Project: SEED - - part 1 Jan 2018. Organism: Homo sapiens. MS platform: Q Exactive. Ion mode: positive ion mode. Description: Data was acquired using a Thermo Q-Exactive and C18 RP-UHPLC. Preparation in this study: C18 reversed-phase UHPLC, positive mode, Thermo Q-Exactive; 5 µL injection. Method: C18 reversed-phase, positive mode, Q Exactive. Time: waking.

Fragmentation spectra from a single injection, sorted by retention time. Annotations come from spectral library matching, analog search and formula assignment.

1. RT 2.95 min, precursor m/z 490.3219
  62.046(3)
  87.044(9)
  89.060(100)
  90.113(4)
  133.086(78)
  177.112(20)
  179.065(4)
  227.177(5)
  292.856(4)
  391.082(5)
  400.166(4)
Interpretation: Ion C21H48NO11+, likely [M+NH4]+ of C21H44O11; structure open. Class: Organooxygen compounds.
Candidates for C21H44O11 [M+NH4]+, with the chance of each: COCCOCCOCCOCCOCCOCCOCCOCCOCCOCCO (0.30); OCCOCCOCCOCCOCCCOCCOCCOCCOCCOCCO (in silico) (0.03); CC(O)COCCOCCOCCOCCOCCOCCOCCOCCOCCO (0.03); something else (0.64)
Annotated peaks: 177.112 C8H17O4+; 133.086 C6H13O3+; 89.060 C4H9O2+; 87.044 C4H7O2+

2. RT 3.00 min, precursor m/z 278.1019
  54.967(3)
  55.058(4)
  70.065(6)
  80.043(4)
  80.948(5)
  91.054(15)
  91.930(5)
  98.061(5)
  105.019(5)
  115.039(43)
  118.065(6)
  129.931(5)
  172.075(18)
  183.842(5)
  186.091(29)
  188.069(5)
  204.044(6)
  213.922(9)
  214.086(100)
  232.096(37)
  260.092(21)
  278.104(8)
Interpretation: Composition C14H16NO5+; not identified further. Class: Carboxylic acids and derivatives.
Annotated peaks: 278.104 precursor; 260.092 C14H14NO4+ (loss of H2O); 232.096 C13H14NO3+ (loss of CH2O2); 214.086 C13H12NO2+ (loss of CH2O2 + H2O); 186.091 C12H12NO+ (loss of C2H4O4); 172.075 C11H10NO+; 118.065 C8H8N+; 115.039 C5H7O3+; 105.019 C3H5O4+; 98.061 C5H8NO+; 91.054 C7H7+; 70.065 C4H8N+

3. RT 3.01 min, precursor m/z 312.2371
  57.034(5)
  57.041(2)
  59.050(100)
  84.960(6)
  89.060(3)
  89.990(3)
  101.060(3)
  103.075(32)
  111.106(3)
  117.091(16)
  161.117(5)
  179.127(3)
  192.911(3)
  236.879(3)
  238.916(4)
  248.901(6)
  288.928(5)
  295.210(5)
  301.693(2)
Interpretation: Ion C14H34NO6+, likely [M+NH4]+ of C14H30O6; structure open. Class: Organooxygen compounds.
Candidates for C14H30O6 [M+NH4]+, with the chance of each: COCCOCCCOCCCOCCOCCOC (in silico) (0.20); something else (0.80)
Annotated peaks: 295.210 C14H31O6+ (loss of NH3); 161.117 C8H17O3+; 117.091 C6H13O2+; 103.075 C5H11O2+; 59.050 C3H7O+; 57.034 C3H5O+

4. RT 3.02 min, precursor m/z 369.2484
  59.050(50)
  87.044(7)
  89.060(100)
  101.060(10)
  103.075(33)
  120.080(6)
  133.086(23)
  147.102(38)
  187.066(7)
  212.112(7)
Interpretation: Ion C17H37O8+, likely [M+H]+ of C17H36O8; structure open.
Annotated peaks: 147.102 C7H15O3+; 133.086 C6H13O3+; 103.075 C5H11O2+; 101.060 C5H9O2+; 89.060 C4H9O2+; 87.044 C4H7O2+; 59.050 C3H7O+

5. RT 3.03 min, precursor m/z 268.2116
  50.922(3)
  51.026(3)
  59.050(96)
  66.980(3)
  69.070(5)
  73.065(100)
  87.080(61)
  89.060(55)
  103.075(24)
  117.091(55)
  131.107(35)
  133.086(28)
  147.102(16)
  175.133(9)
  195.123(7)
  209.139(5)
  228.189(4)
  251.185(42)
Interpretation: Ion C12H30NO5+, likely [M+NH4]+ of C12H26O5; structure open. Class: Organooxygen compounds.
Candidates for C12H26O5 [M+NH4]+, with the chance of each: 1-[2-[2-[2-(2-methoxyethoxy)ethoxy]ethoxy]ethoxy]propane, CCCOCCOCCOCCOCCOC (0.30); something else (0.70)
Annotated peaks: 251.185 C12H27O5+ (loss of NH3); 209.139 C9H21O5+ (loss of C3H9N); 195.123 C8H19O5+ (loss of C4H11N); 175.133 C9H19O3+ (loss of C3H11NO2); 147.102 C7H15O3+; 133.086 C6H13O3+; 131.107 C7H15O2+; 117.091 C6H13O2+; 103.075 C5H11O2+; 89.060 C4H9O2+; 87.080 C5H11O+; 73.065 C4H9O+; 69.070 C5H9+; 59.050 C3H7O+

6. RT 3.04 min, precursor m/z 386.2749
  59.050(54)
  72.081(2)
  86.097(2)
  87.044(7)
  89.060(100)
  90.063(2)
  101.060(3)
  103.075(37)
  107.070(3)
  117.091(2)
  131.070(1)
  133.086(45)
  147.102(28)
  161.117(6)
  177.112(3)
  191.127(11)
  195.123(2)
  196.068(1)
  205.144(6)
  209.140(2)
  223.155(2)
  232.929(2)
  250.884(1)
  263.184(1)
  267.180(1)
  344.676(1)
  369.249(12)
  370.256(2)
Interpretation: Ion C17H40NO8+, likely [M+NH4]+ of C17H36O8; structure open. Class: Organooxygen compounds.
Annotated peaks: 369.249 C17H37O8+ (loss of NH3); 205.144 C10H21O4+; 191.127 C9H19O4+; 161.117 C8H17O3+; 147.102 C7H15O3+; 133.086 C6H13O3+; 103.075 C5H11O2+; 89.060 C4H9O2+; 87.044 C4H7O2+; 59.050 C3H7O+

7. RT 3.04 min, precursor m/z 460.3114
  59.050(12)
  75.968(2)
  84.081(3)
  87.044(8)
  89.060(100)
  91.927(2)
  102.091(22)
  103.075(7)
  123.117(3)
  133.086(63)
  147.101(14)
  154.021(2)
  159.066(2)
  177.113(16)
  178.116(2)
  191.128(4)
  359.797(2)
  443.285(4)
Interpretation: Composition C20H46NO10+; not identified further.
Annotated peaks: 443.285 C20H43O10+ (loss of NH3); 177.113 C8H17O4+; 147.101 C7H15O3+; 133.086 C6H13O3+; 103.075 C5H11O2+; 89.060 C4H9O2+; 87.044 C4H7O2+; 59.050 C3H7O+

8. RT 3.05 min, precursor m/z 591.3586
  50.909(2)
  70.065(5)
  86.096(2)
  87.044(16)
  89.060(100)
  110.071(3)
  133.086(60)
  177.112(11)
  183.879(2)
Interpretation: HO-PEG13-OH, OCCOCCOCCOCCOCCOCCOCCOCCOCCOCCOCCOCCOCCO; C26H54O14, [M+H]+. No standard was run. Class: Organooxygen compounds.
Candidates for C26H54O14 [M+H]+, with the chance of each: HO-PEG13-OH, OCCOCCOCCOCCOCCOCCOCCOCCOCCOCCOCCOCCOCCO (0.96); something else (0.04)
Annotated peaks: 177.112 C8H17O4+ (*CCOCCOCCOCCO); 133.086 C6H13O3+ (*CCOCCOCCO); 89.060 C4H9O2+ (*CCOCCO); 87.044 C4H7O2+

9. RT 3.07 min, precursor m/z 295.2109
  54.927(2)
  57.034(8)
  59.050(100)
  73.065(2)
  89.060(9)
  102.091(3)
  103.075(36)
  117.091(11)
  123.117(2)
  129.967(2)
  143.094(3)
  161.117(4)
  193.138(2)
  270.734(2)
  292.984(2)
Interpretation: Ion C14H31O6+, likely [M+H]+ of C14H30O6; structure open.
Candidates for C14H30O6 [M+H]+, with the chance of each: COCCOCCCOCCCOCCOCCOC (in silico) (0.08); CC(O)COCC(C)OCCOC(C)COCC(C)O (0.06); CC(O)COC(C)COCCOCC(C)OCC(C)O (0.05); OCCCOCCCOCCCOCCOCCCO (in silico) (0.03); something else (0.78)
Annotated peaks: 117.091 C6H13O2+; 103.075 C5H11O2+; 89.060 C4H9O2+; 59.050 C3H7O+; 57.034 C3H5O+

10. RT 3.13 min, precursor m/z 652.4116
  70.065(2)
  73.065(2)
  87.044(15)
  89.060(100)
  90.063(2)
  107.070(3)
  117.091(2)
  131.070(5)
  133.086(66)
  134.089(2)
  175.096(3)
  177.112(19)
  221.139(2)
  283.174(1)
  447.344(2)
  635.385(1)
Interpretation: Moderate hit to HO-PEG14-OH, OCCOCCOCCOCCOCCOCCOCCOCCOCCOCCOCCOCCOCCOCCO; C28H58O15 as [M+NH4]+. The formula is firmer than the structure.
Annotated peaks: 635.385 C28H59O15+ (loss of NH3); 221.139 C10H21O5+; 177.112 C8H17O4+; 175.096 C8H15O4+; 133.086 C6H13O3+; 131.070 C6H11O3+; 117.091 C6H13O2+; 89.060 C4H9O2+; 87.044 C4H7O2+; 73.065 C4H9O+

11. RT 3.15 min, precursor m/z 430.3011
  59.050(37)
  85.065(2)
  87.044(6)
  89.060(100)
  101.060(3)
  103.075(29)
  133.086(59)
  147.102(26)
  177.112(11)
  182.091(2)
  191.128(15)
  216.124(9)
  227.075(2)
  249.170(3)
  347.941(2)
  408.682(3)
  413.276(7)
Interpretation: Ion C19H44NO9+, likely [M+NH4]+ of C19H40O9; structure open. Class: Organooxygen compounds.
Annotated peaks: 413.276 C19H41O9+ (loss of NH3); 216.124 C10H18NO4+; 191.128 C9H19O4+; 177.112 C8H17O4+; 147.102 C7H15O3+; 133.086 C6H13O3+; 103.075 C5H11O2+; 89.060 C4H9O2+; 87.044 C4H7O2+; 59.050 C3H7O+

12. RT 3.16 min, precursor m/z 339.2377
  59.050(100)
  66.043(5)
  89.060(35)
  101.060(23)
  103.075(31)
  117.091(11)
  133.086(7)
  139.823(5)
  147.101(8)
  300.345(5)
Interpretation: Ion C16H35O7+, likely [M+H]+ of C16H34O7; structure open. Class: Organooxygen compounds.
Annotated peaks: 147.101 C7H15O3+; 133.086 C6H13O3+; 117.091 C6H13O2+; 103.075 C5H11O2+; 101.060 C5H9O2+; 89.060 C4H9O2+; 59.050 C3H7O+
